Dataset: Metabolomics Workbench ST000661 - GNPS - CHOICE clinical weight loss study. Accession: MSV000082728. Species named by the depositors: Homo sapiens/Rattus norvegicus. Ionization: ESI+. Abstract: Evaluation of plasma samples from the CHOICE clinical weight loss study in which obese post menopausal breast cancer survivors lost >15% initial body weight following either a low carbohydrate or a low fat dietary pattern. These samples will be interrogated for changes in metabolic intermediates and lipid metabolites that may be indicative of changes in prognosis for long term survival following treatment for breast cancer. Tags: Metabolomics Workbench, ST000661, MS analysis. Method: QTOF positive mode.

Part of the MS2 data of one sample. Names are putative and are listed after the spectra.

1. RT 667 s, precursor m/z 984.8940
984.892 : 100 [precursor]; 981.758 : 5; 967.866 : 46 [C63H115O6+ (loss of NH3)]; 949.855 : 5 [C63H113O5+ (loss of H2O + NH3)]; 713.642 : 3; 689.642 : 3; 687.626 : 91 [C45H83O4+]; 685.610 : 71 [C45H81O4+]; 683.595 : 5 [C45H79O4+]; 659.595 : 3; 627.532 : 3; 603.532 : 6; 601.517 : 65 [C39H69O4+]; 599.502 : 40 [C39H67O4+]; 263.237 : 4 [C18H31O+]
2. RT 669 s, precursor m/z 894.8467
894.843 : 100 [precursor]; 877.730 : 4; 876.705 : 2; 705.673 : 2 [C46H89O4+]; 677.641 : 5; 649.612 : 11 [C42H81O4+]; 635.602 : 3; 621.580 : 28 [C40H77O4+]; 614.484 : 3; 613.472 : 2; 607.563 : 12; 599.510 : 3; 597.483 : 4; 595.562 : 3; 594.582 : 2 [C38H76NO3+]; 593.546 : 32; 579.533 : 10 [C37H71O4+]; 565.518 : 4 [C36H69O4+]; 551.505 : 3 [C35H67O4+]; 523.473 : 7 [C33H63O4+]; 509.453 : 2; 495.441 : 5 [C31H59O4+]
3. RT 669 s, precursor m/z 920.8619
920.862 : 100 [precursor]; 703.659 : 3 [C46H87O4+]; 675.628 : 11 [C44H83O4+]; 661.612 : 4 [C43H81O4+]; 649.612 : 2; 647.597 : 29 [C42H79O4+]; 633.580 : 10 [C41H77O4+]; 621.581 : 62 [C40H77O4+]; 619.566 : 46 [C40H75O4+]; 607.564 : 6 [C39H75O4+]; 605.550 : 34 [C39H73O4+]; 593.550 : 2; 591.533 : 10 [C38H71O4+]; 577.518 : 23 [C37H69O4+]; 563.501 : 4; 549.487 : 11 [C35H65O4+]; 521.456 : 2
4. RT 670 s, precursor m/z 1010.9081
1010.908 : 100 [precursor]; 993.883 : 30 [C65H117O6+ (loss of NH3)]; 975.873 : 2; 715.659 : 3 [C47H87O4+]; 713.643 : 62 [C47H85O4+]; 711.627 : 8 [C47H83O4+]; 687.627 : 3 [C45H83O4+]; 661.613 : 3 [C43H81O4+]; 627.533 : 3 [C41H71O4+]; 601.518 : 3 [C39H69O4+]; 599.502 : 38 [C39H67O4+]
5. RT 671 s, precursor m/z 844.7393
844.740 : 100 [precursor]; 827.710 : 10 [C53H95O6+ (loss of NH3)]; 826.725 : 1; 659.590 : 1; 601.519 : 2 [C39H69O4+]; 599.502 : 19 [C39H67O4+]; 573.482 : 1; 547.472 : 33 [C35H63O4+]; 545.455 : 2 [C35H61O4+]; 263.235 : 1
6. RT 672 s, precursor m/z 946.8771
946.878 : 100 [precursor]; 943.876 : 3; 929.848 : 3; 701.643 : 5 [C46H85O4+]; 687.626 : 5 [C45H83O4+]; 675.627 : 3 [C44H83O4+]; 673.613 : 55 [C44H81O4+]; 659.595 : 4 [C43H79O4+]; 649.612 : 63 [C42H81O4+]; 647.597 : 30 [C42H79O4+]; 645.581 : 15 [C42H77O4+]; 633.581 : 4 [C41H77O4+]; 631.565 : 5 [C41H75O4+]; 619.564 : 2; 617.550 : 7 [C40H73O4+]; 603.534 : 23 [C39H71O4+]; 589.518 : 4 [C38H69O4+]; 577.519 : 3 [C37H69O4+]; 575.503 : 51 [C37H67O4+]; 561.486 : 5 [C36H65O4+]; 547.472 : 4 [C35H63O4+]; 263.237 : 3 [C18H31O+]
7. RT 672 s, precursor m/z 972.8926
972.894 : 100 [precursor]; 969.799 : 3; 955.867 : 14 [C62H115O6+ (loss of NH3)]; 937.856 : 2; 699.627 : 4 [C46H83O4+]; 675.627 : 74 [C44H83O4+]; 673.612 : 80 [C44H81O4+]; 671.596 : 5 [C44H79O4+]; 659.595 : 2; 603.533 : 10 [C39H71O4+]; 601.519 : 75 [C39H69O4+]; 575.502 : 4 [C37H67O4+]; 263.237 : 3
8. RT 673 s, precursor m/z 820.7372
820.735 : 100 [precursor]; 818.154 : 1; 603.532 : 12; 577.519 : 3 [C37H69O4+]; 575.501 : 37 [C37H67O4+]; 551.510 : 1; 549.490 : 3 [C35H65O4+]; 547.468 : 37; 523.471 : 29 [C33H63O4+]; 521.455 : 16 [C33H61O4+]; 519.438 : 3; 263.237 : 2 [C18H31O+]
9. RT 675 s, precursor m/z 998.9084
998.908 : 100 [precursor]; 981.881 : 19 [C64H117O6+ (loss of NH3)]; 701.643 : 58 [C46H85O4+]; 699.626 : 12; 673.609 : 2; 661.611 : 3 [C43H81O4+]; 635.595 : 3 [C41H79O4+]; 633.578 : 3; 627.532 : 3; 605.548 : 3 [C39H73O4+]; 601.518 : 10 [C39H69O4+]; 599.503 : 29 [C39H67O4+]; 577.515 : 2
10. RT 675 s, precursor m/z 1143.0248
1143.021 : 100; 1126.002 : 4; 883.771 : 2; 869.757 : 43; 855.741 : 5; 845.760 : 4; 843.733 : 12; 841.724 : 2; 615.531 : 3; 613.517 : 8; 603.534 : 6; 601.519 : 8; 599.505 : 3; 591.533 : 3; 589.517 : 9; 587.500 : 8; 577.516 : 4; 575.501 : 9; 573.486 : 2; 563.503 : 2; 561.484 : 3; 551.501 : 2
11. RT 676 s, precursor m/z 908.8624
908.854 : 100; 691.659 : 3 [C45H87O4+]; 663.626 : 11 [C43H83O4+]; 635.595 : 43 [C41H79O4+]; 607.564 : 62 [C39H75O4+]; 606.552 : 3; 579.533 : 16 [C37H71O4+]; 551.502 : 11 [C35H67O4+]; 523.471 : 12 [C33H63O4+]
12. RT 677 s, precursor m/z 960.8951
960.892 : 84 [precursor]; 957.843 : 5; 943.867 : 9 [C61H115O6+ (loss of NH3)]; 715.659 : 4 [C47H87O4+]; 689.642 : 5 [C45H85O4+]; 687.627 : 52 [C45H83O4+]; 663.628 : 43 [C43H83O4+]; 661.611 : 100 [C43H81O4+]; 659.595 : 34 [C43H79O4+]; 633.580 : 17 [C41H77O4+]; 631.565 : 21 [C41H75O4+]; 605.548 : 12 [C39H73O4+]; 603.533 : 74 [C39H71O4+]; 577.517 : 27 [C37H69O4+]; 575.502 : 32 [C37H67O4+]; 549.486 : 3; 265.253 : 3
13. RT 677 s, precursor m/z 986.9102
986.908 : 100 [precursor]; 983.774 : 6; 969.882 : 23 [C63H117O6+ (loss of NH3)]; 713.643 : 31 [C47H85O4+]; 689.642 : 58 [C45H85O4+]; 687.627 : 96 [C45H83O4+]; 685.612 : 35 [C45H81O4+]; 659.595 : 8 [C43H79O4+]; 631.564 : 5 [C41H75O4+]; 629.549 : 6 [C41H73O4+]; 605.548 : 4 [C39H73O4+]; 603.533 : 74 [C39H71O4+]; 601.518 : 32 [C39H69O4+]; 575.502 : 26 [C37H67O4+]
14. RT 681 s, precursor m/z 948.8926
948.892 : 100 [precursor]; 945.881 : 2; 703.658 : 2 [C46H87O4+]; 689.642 : 5 [C45H85O4+]; 675.628 : 44 [C44H83O4+]; 661.610 : 6 [C43H81O4+]; 649.612 : 56 [C42H81O4+]; 647.596 : 23 [C42H79O4+]; 633.581 : 7 [C41H77O4+]; 621.580 : 2 [C40H77O4+]; 619.565 : 7 [C40H75O4+]; 605.549 : 19 [C39H73O4+]; 591.534 : 6 [C38H71O4+]; 577.518 : 39 [C37H69O4+]; 563.503 : 4 [C36H67O4+]; 549.486 : 2
15. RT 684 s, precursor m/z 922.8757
922.877 : 100 [precursor]; 905.757 : 3; 705.672 : 2; 677.645 : 8 [C44H85O4+]; 663.625 : 5; 649.612 : 50 [C42H81O4+]; 635.594 : 3; 625.516 : 4; 623.501 : 2; 621.578 : 17; 607.565 : 3 [C39H75O4+]; 601.515 : 6; 593.551 : 3 [C38H73O4+]; 579.533 : 4 [C37H71O4+]; 575.502 : 3; 565.518 : 2 [C36H69O4+]; 551.504 : 20 [C35H67O4+]; 537.487 : 4 [C34H65O4+]; 523.473 : 7 [C33H63O4+]
16. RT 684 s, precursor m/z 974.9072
974.909 : 100 [precursor]; 971.819 : 3; 957.884 : 4 [C62H117O6+ (loss of NH3)]; 701.643 : 14 [C46H85O4+]; 687.626 : 5 [C45H83O4+]; 677.644 : 22 [C44H85O4+]; 675.628 : 89 [C44H83O4+]; 673.612 : 17 [C44H81O4+]; 631.565 : 3; 617.548 : 3; 605.549 : 5 [C39H73O4+]; 603.534 : 62 [C39H71O4+]; 589.519 : 5 [C38H69O4+]; 577.517 : 4 [C37H69O4+]; 575.502 : 9 [C37H67O4+]
17. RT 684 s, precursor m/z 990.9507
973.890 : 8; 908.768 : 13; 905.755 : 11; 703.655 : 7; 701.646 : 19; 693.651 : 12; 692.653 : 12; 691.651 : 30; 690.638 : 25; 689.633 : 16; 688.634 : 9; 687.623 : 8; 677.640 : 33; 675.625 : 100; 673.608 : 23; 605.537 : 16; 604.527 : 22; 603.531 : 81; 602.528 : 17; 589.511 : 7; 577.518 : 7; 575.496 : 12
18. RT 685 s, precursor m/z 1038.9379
1038.942 : 100 [precursor]; 1021.915 : 16 [C67H121O6+ (loss of NH3)]; 1003.905 : 1; 743.690 : 1; 741.676 : 37 [C49H89O4+]; 739.659 : 4 [C49H87O4+]; 715.660 : 2 [C47H87O4+]; 689.641 : 3; 627.536 : 2 [C41H71O4+]; 599.504 : 20 [C39H67O4+]
19. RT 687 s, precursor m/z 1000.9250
1000.924 : 100 [precursor]; 997.733 : 3; 983.896 : 10; 703.657 : 50 [C46H87O4+]; 701.643 : 51 [C46H85O4+]; 699.628 : 3 [C46H83O4+]; 687.626 : 3; 675.626 : 2; 673.612 : 5 [C44H81O4+]; 629.548 : 6 [C41H73O4+]; 615.534 : 3 [C40H71O4+]; 603.532 : 5; 601.517 : 48 [C39H69O4+]; 263.237 : 2
20. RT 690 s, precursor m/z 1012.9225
1012.925 : 100 [precursor]; 995.898 : 12 [C65H119O6+ (loss of NH3)]; 977.878 : 1; 739.658 : 2 [C49H87O4+]; 717.673 : 2 [C47H89O4+]; 715.659 : 23 [C47H87O4+]; 713.643 : 5 [C47H85O4+]; 711.628 : 1 [C47H83O4+]; 691.658 : 3 [C45H87O4+]; 689.643 : 3 [C45H85O4+]; 663.628 : 4 [C43H83O4+]; 627.535 : 5 [C41H71O4+]; 601.518 : 3 [C39H69O4+]; 599.502 : 14 [C39H67O4+]; 425.399 : 1
21. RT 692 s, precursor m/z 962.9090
962.908 : 100 [precursor]; 959.853 : 4; 945.879 : 3; 717.674 : 7 [C47H89O4+]; 689.642 : 93 [C45H85O4+]; 663.626 : 90 [C43H83O4+]; 661.612 : 37 [C43H81O4+]; 633.580 : 9 [C41H77O4+]; 605.549 : 34 [C39H73O4+]; 577.518 : 83 [C37H69O4+]; 549.487 : 5 [C35H65O4+]
22. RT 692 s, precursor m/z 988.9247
988.923 : 83 [precursor]; 985.786 : 6; 971.897 : 10 [C63H119O6+ (loss of NH3)]; 715.657 : 25; 691.656 : 16; 690.760 : 7; 689.641 : 100; 687.626 : 26; 687.458 : 3; 661.609 : 8; 631.563 : 8 [C41H75O4+]; 605.546 : 18; 603.532 : 65; 577.517 : 23 [C37H69O4+]; 575.502 : 5 [C37H67O4+]; 265.252 : 3
23. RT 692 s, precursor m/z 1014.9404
1014.938 : 100 [precursor]; 1011.707 : 3; 997.913 : 11 [C65H121O6+ (loss of NH3)]; 741.673 : 6 [C49H89O4+]; 717.672 : 23; 715.658 : 77 [C47H87O4+]; 713.642 : 16 [C47H85O4+]; 687.626 : 7 [C45H83O4+]; 685.609 : 2; 631.564 : 7 [C41H75O4+]; 629.549 : 3 [C41H73O4+]; 603.533 : 53 [C39H71O4+]; 601.517 : 7 [C39H69O4+]; 575.502 : 5 [C37H67O4+]
24. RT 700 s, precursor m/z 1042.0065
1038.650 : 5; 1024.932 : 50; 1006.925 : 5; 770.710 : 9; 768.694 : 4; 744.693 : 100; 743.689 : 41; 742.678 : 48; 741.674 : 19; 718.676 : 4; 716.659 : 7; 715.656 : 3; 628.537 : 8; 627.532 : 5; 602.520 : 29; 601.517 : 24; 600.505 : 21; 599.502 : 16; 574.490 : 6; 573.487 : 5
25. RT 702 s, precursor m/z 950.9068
950.908 : 100 [precursor]; 933.785 : 6; 705.671 : 4; 691.660 : 2 [C45H87O4+]; 677.643 : 36 [C44H85O4+]; 663.627 : 3 [C43H83O4+]; 653.549 : 4; 651.609 : 4; 651.533 : 5; 649.611 : 13 [C42H81O4+]; 607.567 : 1; 603.533 : 4; 601.520 : 5; 579.534 : 9 [C37H71O4+]; 565.516 : 4; 551.502 : 14 [C35H67O4+]; 537.484 : 2

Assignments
1 (984.8940): triacylglycerol; TG 60:4; C63H114O6; [M+NH4]+.
2 (894.8467): triacylglycerol; TG 53:0; C56H108O6; [M+NH4]+.
3 (920.8619): Level 3: TG 55:1 | C58H110O6 | [M+NH4]+. Only the total of carbons and double bonds is known.
4 (1010.9081): [M+NH4]+ of TG 62:5, C65H116O6 (rule-based lipid annotation).
5 (844.7393): Lipid: TG 50:4 (C53H94O6, [M+NH4]+).
6 (946.8771): Lipid: TG 57:2 (C60H112O6, [M+NH4]+).
7 (972.8926): Level 3: TG 59:3 | C62H114O6 | [M+NH4]+. Sum composition; the individual chains are not resolved.
8 (820.7372): Level 3: TG 48:2 | C51H94O6 | [M+NH4]+.
9 (998.9084): [M+NH4]+ of TG 61:4, C64H116O6 (rule-based lipid annotation). Sum composition; the individual chains are not resolved.
10 (1143.0248): No confident match or formula.
11 (908.8624): Lipid: TG 54:0 (C57H110O6, [M+NH4]+).
12 (960.8951): Lipid: TG 58:2 (C61H114O6, [M+NH4]+). Sum composition; the individual chains are not resolved.
13 (986.9102): Level 3: TG 60:3 | C63H116O6 | [M+NH4]+.
14 (948.8926): [M+NH4]+ of TG 57:1, C60H114O6 (rule-based lipid annotation). Only the total of carbons and double bonds is known.
15 (922.8757): Lipid: TG 55:0 (C58H112O6, [M+NH4]+).
16 (974.9072): Level 3: TG 59:2 | C62H116O6 | [M+NH4]+.
17 (990.9507): Unassigned.
18 (1038.9379): Ion C67H124NO6+, likely [M+NH4]+ of C67H120O6; structure open. Class: Glycerolipids. Confidence 0.92.
19 (1000.9250): [M+NH4]+ of TG 61:3, C64H118O6 (rule-based lipid annotation).
20 (1012.9225): Level 3: TG 62:4 | C65H118O6 | [M+NH4]+.
21 (962.9090): Level 3: TG 58:1 | C61H116O6 | [M+NH4]+.
22 (988.9247): Level 3: TG 60:2 | C63H118O6 | [M+NH4]+. Only the total of carbons and double bonds is known.
23 (1014.9404): [M+NH4]+ of TG 62:3, C65H120O6 (rule-based lipid annotation).
24 (1042.0065): No confident match or formula.
25 (950.9068): Level 3: TG 57:0 | C60H116O6 | [M+NH4]+.
